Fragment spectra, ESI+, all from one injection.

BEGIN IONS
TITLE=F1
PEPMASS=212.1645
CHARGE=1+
84.0805 196 C5H10N+
124.0755 15
138.0911 18
138.1275 674 C9H16N+
152.0704 25
152.1432 18
180.1016 23
194.0811 23
212.1644 999 C12H22NO2+ precursor
END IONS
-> The ion is C12H22NO2+. Retention 2.7 min.

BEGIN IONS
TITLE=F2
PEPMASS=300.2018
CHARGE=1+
58.0648 29
69.0333 33
70.0648 42
74.0599 29
83.0488 35
89.0594 999 C4H9O2+
90.0628 411
96.0441 32
98.0597 292
107.0852 38
109.0644 33
110.0598 41
111.0437 51 C6H7O2+
116.0704 29
119.0852 33
123.0802 33
126.0547 44
133.0857 379 C6H13O3+
134.0890 378
149.0594 34
168.0652 33
177.1116 93
178.1151 124
185.0952 33
196.0963 33
196.1257 46
199.1114 29
227.1062 54
240.1520 29
241.0854 51
241.1192 92
255.1002 45
269.1135 61
283.0728 41
283.1293 50
284.1783 570
END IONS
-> The ion is C12H30NO7+. Class: Organooxygen compounds. Retention 2.7 min.

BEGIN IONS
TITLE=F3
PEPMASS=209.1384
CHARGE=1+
55.0177 63 C3H3O+
59.0490 999 C3H7O+
79.0539 137 C6H7+
89.0595 329 C4H9O2+
91.0540 98 C7H7+
93.0696 106 C7H9+
95.0488 77 C6H7O+
103.0751 439 C5H11O2+
105.0696 108 C8H9+
107.0489 96 C7H7O+
107.0602 76
107.0854 78 C8H11+
121.0646 129 C8H9O+
123.0803 61 C8H11O+
133.0857 93 C6H13O3+
135.0437 59
135.0551 154
135.0802 110
147.0802 75
149.0595 147
149.0707 96
149.0959 101
149.1152 113
150.0548 88
163.0752 123
163.0864 78
164.1068 82
166.0774 67
167.0700 57
167.0815 88
168.0653 290
191.0814 139
191.0900 65
191.1174 104
191.1540 252
209.1369 170 C9H21O5+ precursor
END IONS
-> Ion C9H21O5+, likely [M+H]+ of C9H20O5; structure open. Retention 2.7 min.
Ranked candidates for C9H20O5 [M+H]+: COCCOCCOCCOCCO: 13%; other: 87%

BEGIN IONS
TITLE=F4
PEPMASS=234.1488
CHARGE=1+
83.0488 9 C5H7O+
84.0441 10 C4H6NO+
99.0437 14 C5H7O2+
100.0752 8 C5H10NO+
109.0046 16
110.0598 16 C6H8NO+
111.0438 9 C6H7O2+
116.0702 14 C5H10NO2+
120.0805 7 C8H10N+
124.0753 7 C7H10NO+
128.0703 20 C6H10NO2+
132.0806 9 C9H10N+
142.0859 15 C7H12NO2+
146.0961 48 C10H12N+
147.1040 35 C10H13N+•
160.0755 19 C10H10NO+
160.0965 29
160.1119 17 C11H14N+
161.1196 10 C11H15N+•
162.0912 9 C10H12NO+
174.0910 20 C11H12NO+
174.1274 39 C12H16N+
188.0702 10
188.1066 23 C12H14NO+
188.1432 7 C13H18N+
192.1014 12 C11H14NO2+
202.0860 10
202.1068 17
202.1224 33 C13H16NO+
206.0806 10
206.1172 12 C12H16NO2+
216.0418 29
216.1017 39
216.1382 9 C14H18NO+
217.0704 9
234.1486 999 C14H20NO2+ precursor
END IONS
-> The ion is C14H20NO2+. Retention 2.7 min.

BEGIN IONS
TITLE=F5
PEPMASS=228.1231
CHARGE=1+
68.0494 22
74.0235 53 C2H4NO2+
80.0493 97 C5H6N+
81.0697 26
88.0392 26
93.0697 40 C7H9+
95.0854 188 C7H11+
105.0698 22
108.0807 46 C7H10N+
112.0392 47 C5H6NO2+
114.0912 29
115.0946 23
122.0964 999 C8H12N+
123.0803 48 C8H11O+
140.0705 23
150.0913 105 C9H12NO+
154.0862 49 C8H12NO2+
168.1018 38
182.1174 520 C10H16NO2+
196.0968 35
228.1228 312 C11H18NO4+ precursor
END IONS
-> The ion is C11H18NO4+. Class: Carboxylic acids and derivatives. Retention 2.7 min.

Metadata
Mass spectrometer: Orbitrap Fusion Lumos
Preparation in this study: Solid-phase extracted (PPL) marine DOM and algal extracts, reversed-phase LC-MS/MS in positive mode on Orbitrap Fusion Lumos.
Sample metadata: material: marine dissolved organic matter; method: positive mode, MS2, Orbitrap Fusion Lumos
Title: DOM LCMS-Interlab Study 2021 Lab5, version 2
